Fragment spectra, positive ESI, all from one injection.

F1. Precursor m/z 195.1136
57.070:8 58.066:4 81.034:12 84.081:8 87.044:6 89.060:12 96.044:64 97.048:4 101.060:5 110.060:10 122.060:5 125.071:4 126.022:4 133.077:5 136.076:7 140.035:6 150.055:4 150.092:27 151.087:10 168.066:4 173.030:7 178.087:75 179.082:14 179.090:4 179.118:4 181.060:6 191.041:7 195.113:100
The ion is C10H15N2O2+. Observed at 0.5 min.
Fragment ions: 57.070 C4H9+ (loss of C6H6N2O2) | 58.066 C3H8N+ (loss of C7H7NO2) | 81.034 C5H5O+ (loss of C5H10N2O) | 84.081 C5H10N+ (loss of C5H5NO2) | 87.044 C4H7O2+ (loss of C6H8N2) | 96.044 C5H6NO+ (loss of C5H9NO) | 101.060 C5H9O2+ (loss of C5H6N2) | 110.060 C6H8NO+ (loss of C4H7NO) | 122.060 C7H8NO+ (loss of C3H7NO) | 125.071 C6H9N2O+ (loss of C4H6O) | 133.077 C8H9N2+ (loss of C2H6O2) | 136.076 C8H10NO+ (loss of C2H5NO) | 150.055 C8H8NO2+ (loss of C2H7N) | 150.092 C9H12NO+ (loss of CH3NO) | 151.087 C8H11N2O+ (loss of C2H4O) | 178.087 C10H12NO2+ (loss of NH3) | 179.082 C9H11N2O2+ (loss of CH4) | 195.113 precursor

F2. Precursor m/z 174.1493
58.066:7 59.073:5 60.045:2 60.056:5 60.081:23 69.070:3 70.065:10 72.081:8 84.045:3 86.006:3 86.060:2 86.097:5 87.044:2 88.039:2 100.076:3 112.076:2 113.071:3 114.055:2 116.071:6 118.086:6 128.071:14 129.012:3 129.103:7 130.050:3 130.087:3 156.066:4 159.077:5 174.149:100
The ion is C9H20NO2+. Observed at 0.4 min.
Fragment ions: 58.066 C3H8N+ (loss of C6H12O2) | 60.045 C2H6NO+ (loss of C7H14O) | 60.081 C3H10N+ (loss of C6H10O2) | 69.070 C5H9+ (loss of C4H11NO2) | 70.065 C4H8N+ (loss of C5H12O2) | 72.081 C4H10N+ (loss of C5H10O2) | 84.045 C4H6NO+ (loss of C5H14O) | 86.060 C4H8NO+ (loss of C5H12O) | 86.097 C5H12N+ (loss of C4H8O2) | 87.044 C4H7O2+ (loss of C5H13N) | 88.039 C3H6NO2+ (loss of C6H14) | 100.076 C5H10NO+ (loss of C4H10O) | 112.076 C6H10NO+ (loss of C3H10O) | 116.071 C5H10NO2+ (loss of C4H10) | 118.086 C5H12NO2+ (loss of C4H8) | 130.087 C6H12NO2+ (loss of C3H8) | 174.149 precursor

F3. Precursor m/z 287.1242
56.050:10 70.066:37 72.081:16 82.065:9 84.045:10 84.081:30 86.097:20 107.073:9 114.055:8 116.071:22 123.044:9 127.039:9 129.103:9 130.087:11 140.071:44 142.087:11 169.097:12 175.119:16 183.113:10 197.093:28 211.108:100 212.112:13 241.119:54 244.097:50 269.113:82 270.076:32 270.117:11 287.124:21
C12H19N2O6+; most likely C12H18N2O6 as [M+H]+. No structure assigned. Likely class: Carboxylic acids and derivatives. Observed at 0.4 min.
Fragment ions: 56.050 C3H6N+ | 70.066 C4H8N+ | 72.081 C4H10N+ | 82.065 C5H8N+ | 84.045 C4H6NO+ | 84.081 C5H10N+ | 86.097 C5H12N+ | 114.055 C5H8NO2+ (loss of C7H11NO4) | 116.071 C5H10NO2+ (loss of C7H9NO4) | 123.044 C7H7O2+ (loss of C5H12N2O4) | 127.039 C6H7O3+ (loss of C6H12N2O3) | 129.103 C6H13N2O+ (loss of C6H6O5) | 130.087 C6H12NO2+ (loss of C6H7NO4) | 140.071 C7H10NO2+ (loss of C5H9NO4) | 142.087 C7H12NO2+ (loss of C5H7NO4) | 169.097 C8H13N2O2+ (loss of C4H6O4) | 183.113 C9H15N2O2+ (loss of C3H4O4) | 197.093 C9H13N2O3+ (loss of C3H6O3) | 211.108 C10H15N2O3+ (loss of C2H4O3) | 241.119 C11H17N2O4+ (loss of CH2O2) | 269.113 C12H17N2O5+ (loss of H2O) | 287.124 precursor

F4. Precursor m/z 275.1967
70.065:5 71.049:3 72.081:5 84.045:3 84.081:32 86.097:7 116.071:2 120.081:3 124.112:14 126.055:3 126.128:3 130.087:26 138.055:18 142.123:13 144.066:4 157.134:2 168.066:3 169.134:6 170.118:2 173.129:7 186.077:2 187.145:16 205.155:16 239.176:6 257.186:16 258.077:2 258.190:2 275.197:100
C13H27N2O4+; most likely C13H26N2O4 as [M+H]+. No structure assigned. Likely class: Carboxylic acids and derivatives. Observed at 0.5 min.
Fragment ions: 70.065 C4H8N+ | 71.049 C4H7O+ | 72.081 C4H10N+ | 84.045 C4H6NO+ (loss of C9H21NO3) | 84.081 C5H10N+ (loss of C8H17NO4) | 86.097 C5H12N+ (loss of C8H15NO4) | 116.071 C5H10NO2+ (loss of C8H17NO2) | 120.081 C8H10N+ (loss of C5H17NO4) | 124.112 C8H14N+ (loss of C5H13NO4) | 126.055 C6H8NO2+ (loss of C7H19NO2) | 126.128 C8H16N+ (loss of C5H11NO4) | 130.087 C6H12NO2+ (loss of C7H15NO2) | 138.055 C7H8NO2+ (loss of C6H19NO2) | 142.123 C8H16NO+ (loss of C5H11NO3) | 144.066 C6H10NO3+ (loss of C7H17NO) | 157.134 C8H17N2O+ (loss of C5H10O3) | 169.134 C9H17N2O+ (loss of C4H10O3) | 170.118 C9H16NO2+ (loss of C4H11NO2) | 173.129 C8H17N2O2+ (loss of C5H10O2) | 187.145 C9H19N2O2+ (loss of C4H8O2) | 205.155 C9H21N2O3+ (loss of C4H6O) | 239.176 C13H23N2O2+ (loss of 2 H2O) | 257.186 C13H25N2O3+ (loss of H2O) | 275.197 precursor
Candidates for C13H26N2O4 [M+H]+, with the chance of each: CCCC(=O)NC(CCCCNCC(C)O)C(=O)O (in silico) 13% | something else 87%

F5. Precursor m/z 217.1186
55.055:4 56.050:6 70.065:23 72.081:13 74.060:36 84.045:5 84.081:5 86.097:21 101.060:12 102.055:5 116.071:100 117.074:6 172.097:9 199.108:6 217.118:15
C9H17N2O4+; most likely C9H16N2O4 as [M+H]+. No structure assigned. Likely class: Carboxylic acids and derivatives. Observed at 0.3 min.
Fragment ions: 55.055 C4H7+ (loss of C5H10N2O4) | 56.050 C3H6N+ (loss of C6H11NO4) | 70.065 C4H8N+ (loss of C5H9NO4) | 72.081 C4H10N+ (loss of C5H7NO4) | 74.060 C3H8NO+ (loss of C6H9NO3) | 84.045 C4H6NO+ (loss of C5H11NO3) | 84.081 C5H10N+ (loss of C4H7NO4) | 86.097 C5H12N+ (loss of C4H5NO4) | 101.060 C5H9O2+ (loss of C4H8N2O2) | 102.055 C4H8NO2+ (loss of C5H9NO2) | 116.071 C5H10NO2+ (loss of C4H7NO2) | 172.097 C8H14NO3+ (loss of CH3NO) | 199.108 C9H15N2O3+ (loss of H2O) | 217.118 precursor
Candidates for C9H16N2O4 [M+H]+, with the chance of each: H-thr-pro-oh, CC(O)C(N)C(=O)N1CCCC1C(=O)O 46% | something else 54%

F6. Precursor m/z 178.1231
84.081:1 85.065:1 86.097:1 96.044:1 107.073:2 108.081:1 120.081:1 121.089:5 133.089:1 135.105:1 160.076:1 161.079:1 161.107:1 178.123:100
The ion is C11H16NO+. Observed at 0.5 min.
Fragment ions: 84.081 C5H10N+ (loss of C6H6O) | 85.065 C5H9O+ (loss of C6H7N) | 86.097 C5H12N+ (loss of C6H4O) | 96.044 C5H6NO+ (loss of C6H10) | 107.073 C7H9N+• | 108.081 C7H10N+ (loss of C4H6O) | 120.081 C8H10N+ (loss of C3H6O) | 121.089 C8H11N+• | 133.089 C9H11N+• | 135.105 C9H13N+• | 178.123 precursor

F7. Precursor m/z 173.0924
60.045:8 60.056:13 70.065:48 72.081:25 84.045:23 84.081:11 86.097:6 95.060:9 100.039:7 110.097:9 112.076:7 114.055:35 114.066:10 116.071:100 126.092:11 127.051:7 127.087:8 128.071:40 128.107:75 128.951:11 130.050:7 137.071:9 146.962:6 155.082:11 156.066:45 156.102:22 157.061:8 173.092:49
C7H13N2O3+; most likely C7H12N2O3 as [M+H]+. No structure assigned. Likely class: Carboxylic acids and derivatives. Observed at 0.3 min.
Fragment ions: 60.045 C2H6NO+ (loss of C5H7NO2) | 70.065 C4H8N+ (loss of C3H5NO3) | 72.081 C4H10N+ (loss of C3H3NO3) | 84.045 C4H6NO+ (loss of C3H7NO2) | 84.081 C5H10N+ (loss of C2H3NO3) | 86.097 C5H12N+ (loss of C2HNO3) | 95.060 C5H7N2+ (loss of C2H6O3) | 100.039 C4H6NO2+ (loss of C3H7NO) | 112.076 C6H10NO+ (loss of CH3NO2) | 114.055 C5H8NO2+ (loss of C2H5NO) | 116.071 C5H10NO2+ (loss of C2H3NO) | 127.051 C5H7N2O2+ (loss of C2H6O) | 127.087 C6H11N2O+ (loss of CH2O2) | 128.071 C6H10NO2+ (loss of CH3NO) | 130.050 C5H8NO3+ (loss of C2H5N) | 137.071 C7H9N2O+ (loss of 2 H2O) | 155.082 C7H11N2O2+ (loss of H2O) | 156.066 C7H10NO3+ (loss of NH3) | 157.061 C6H9N2O3+ (loss of CH4) | 173.092 precursor
Candidates for C7H12N2O3 [M+H]+, with the chance of each: Glycyl-L-proline, NCC(=O)N1CCCC1C(=O)O 48% | something else 52%

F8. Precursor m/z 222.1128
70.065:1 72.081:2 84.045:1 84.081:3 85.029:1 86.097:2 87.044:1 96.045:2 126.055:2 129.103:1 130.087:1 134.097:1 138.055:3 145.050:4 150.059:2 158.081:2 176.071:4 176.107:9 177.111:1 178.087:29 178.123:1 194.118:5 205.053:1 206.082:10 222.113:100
C12H16NO3+; most likely C12H15NO3 as [M+H]+. No structure assigned. Observed at 0.4 min.
Fragment ions: 70.065 C4H8N+ (loss of C8H8O3) | 72.081 C4H10N+ (loss of C8H6O3) | 84.045 C4H6NO+ (loss of C8H10O2) | 84.081 C5H10N+ (loss of C7H6O3) | 85.029 C4H5O2+ (loss of C8H11NO) | 86.097 C5H12N+ (loss of C7H4O3) | 87.044 C4H7O2+ (loss of C8H9NO) | 96.045 C5H6NO+ (loss of C7H10O2) | 126.055 C6H8NO2+ (loss of C6H8O) | 130.087 C6H12NO2+ (loss of C6H4O) | 134.097 C9H12N+ (loss of C3H4O3) | 138.055 C7H8NO2+ (loss of C5H8O) | 158.081 C7H12NO3+ (loss of C5H4) | 176.071 C10H10NO2+ (loss of C2H6O) | 176.107 C11H14NO+ (loss of CH2O2) | 178.087 C10H12NO2+ (loss of C2H4O) | 178.123 C11H16NO+ (loss of CO2) | 194.118 C11H16NO2+ (loss of CO) | 206.082 C11H12NO3+ (loss of CH4) | 222.113 precursor

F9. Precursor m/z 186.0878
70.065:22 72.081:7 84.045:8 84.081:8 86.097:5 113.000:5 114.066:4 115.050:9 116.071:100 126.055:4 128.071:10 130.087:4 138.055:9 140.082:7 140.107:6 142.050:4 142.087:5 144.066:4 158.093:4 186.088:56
Best ion formula, uncertain: C7H12N3O3+. Observed at 0.3 min.
Fragment ions: 70.065 C4H8N+ (loss of C3H4N2O3) | 72.081 C4H10N+ (loss of C3H2N2O3) | 84.045 C4H6NO+ (loss of C3H6N2O2) | 84.081 C5H10N+ (loss of C2H2N2O3) | 86.097 C5H12N+ (loss of C2N2O3) | 114.066 C4H8N3O+ (loss of C3H4O2) | 115.050 C4H7N2O2+ (loss of C3H5NO) | 116.071 C5H10NO2+ (loss of C2H2N2O) | 126.055 C6H8NO2+ (loss of CH4N2O) | 128.071 C6H10NO2+ (loss of CH2N2O) | 130.087 C6H12NO2+ (loss of CN2O) | 140.082 C6H10N3O+ (loss of CH2O2) | 142.050 C6H8NO3+ (loss of CH4N2) | 144.066 C6H10NO3+ (loss of CH2N2) | 158.093 C6H12N3O2+ (loss of CO) | 186.088 precursor
Candidates for C7H11N3O3 [M+H]+, with the chance of each: N=C(N)C(=O)N1CCCC1C(=O)O (in silico) 11% | something else 89%

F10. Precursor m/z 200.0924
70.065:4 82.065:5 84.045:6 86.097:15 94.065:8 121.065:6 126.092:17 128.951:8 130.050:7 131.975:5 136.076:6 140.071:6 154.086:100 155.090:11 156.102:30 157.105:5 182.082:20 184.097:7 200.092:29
Best ion formula, uncertain: C9H14NO4+. Observed at 0.6 min.
Fragment ions: 70.065 C4H8N+ (loss of C5H6O4) | 82.065 C5H8N+ (loss of C4H6O4) | 84.045 C4H6NO+ (loss of C5H8O3) | 86.097 C5H12N+ (loss of C4H2O4) | 94.065 C6H8N+ (loss of C3H6O4) | 121.065 C8H9O+ (loss of CH5NO3) | 126.092 C7H12NO+ (loss of C2H2O3) | 130.050 C5H8NO3+ (loss of C4H6O) | 136.076 C8H10NO+ (loss of CH2O2 + H2O) | 140.071 C7H10NO2+ (loss of C2H4O2) | 154.086 C8H12NO2+ (loss of CH2O2) | 156.102 C8H14NO2+ (loss of CO2) | 182.082 C9H12NO3+ (loss of H2O) | 200.092 precursor

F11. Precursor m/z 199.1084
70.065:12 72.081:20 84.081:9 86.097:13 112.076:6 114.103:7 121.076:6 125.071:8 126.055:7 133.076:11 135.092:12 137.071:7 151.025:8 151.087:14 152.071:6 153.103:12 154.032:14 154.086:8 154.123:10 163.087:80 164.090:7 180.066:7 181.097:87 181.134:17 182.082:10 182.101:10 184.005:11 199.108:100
C9H15N2O3+; most likely C9H14N2O3 as [M+H]+. No structure assigned. Observed at 0.4 min.
Fragment ions: 70.065 C4H8N+ (loss of C5H7NO3) | 72.081 C4H10N+ (loss of C5H5NO3) | 84.081 C5H10N+ (loss of C4H5NO3) | 86.097 C5H12N+ (loss of C4H3NO3) | 112.076 C6H10NO+ (loss of C3H5NO2) | 121.076 C7H9N2+ (loss of C2H6O3) | 125.071 C6H9N2O+ (loss of C3H6O2) | 126.055 C6H8NO2+ (loss of C3H7NO) | 133.076 C8H9N2+ (loss of CH6O3) | 135.092 C8H11N2+ (loss of CH2O2 + H2O) | 137.071 C7H9N2O+ (loss of C2H6O2) | 151.087 C8H11N2O+ (loss of CH4O2) | 152.071 C8H10NO2+ (loss of CH5NO) | 153.103 C8H13N2O+ (loss of CH2O2) | 154.086 C8H12NO2+ (loss of CH3NO) | 163.087 C9H11N2O+ (loss of 2 H2O) | 181.097 C9H13N2O2+ (loss of H2O) | 182.082 C9H12NO3+ (loss of NH3) | 199.108 precursor
Candidates for C9H14N2O3 [M+H]+, with the chance of each: 2-Methyl-3-(2',3',4'-trihydroxybutyl)pyrazine, Cc1nccnc1CC(O)C(O)CO 8% | 4-(6-methylpyrazin-2-yl)butane-1,2,3-triol, Cc1cncc(CC(O)C(O)CO)n1 4% | something else 88%

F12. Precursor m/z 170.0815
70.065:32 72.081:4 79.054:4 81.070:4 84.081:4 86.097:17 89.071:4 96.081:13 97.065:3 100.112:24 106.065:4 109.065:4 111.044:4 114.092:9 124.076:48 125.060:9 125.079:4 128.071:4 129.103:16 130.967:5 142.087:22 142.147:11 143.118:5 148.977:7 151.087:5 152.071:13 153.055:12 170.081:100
The ion is C8H12NO3+. Observed at 0.6 min.
Fragment ions: 70.065 C4H8N+ (loss of C4H4O3) | 72.081 C4H10N+ (loss of C4H2O3) | 79.054 C6H7+ (loss of C2H5NO3) | 81.070 C6H9+ (loss of C2H3NO3) | 84.081 C5H10N+ (loss of C3H2O3) | 86.097 C5H12N+ (loss of C3O3) | 96.081 C6H10N+ (loss of C2H2O3) | 97.065 C6H9O+ (loss of C2H3NO2) | 106.065 C7H8N+ (loss of CH2O2 + H2O) | 109.065 C7H9O+ (loss of CH3NO2) | 111.044 C6H7O2+ (loss of C2H5NO) | 114.092 C6H12NO+ (loss of C2O2) | 124.076 C7H10NO+ (loss of CH2O2) | 125.060 C7H9O2+ (loss of CH3NO) | 128.071 C6H10NO2+ (loss of C2H2O) | 142.087 C7H12NO2+ (loss of CO) | 152.071 C8H10NO2+ (loss of H2O) | 153.055 C8H9O3+ (loss of NH3) | 170.081 precursor

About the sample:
Species: Homo sapiens
Acquired on: Q Exactive
Preparation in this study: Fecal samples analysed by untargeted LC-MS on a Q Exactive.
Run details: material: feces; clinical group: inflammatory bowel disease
Dataset: IBD Stool Samples Metabolomics
Repository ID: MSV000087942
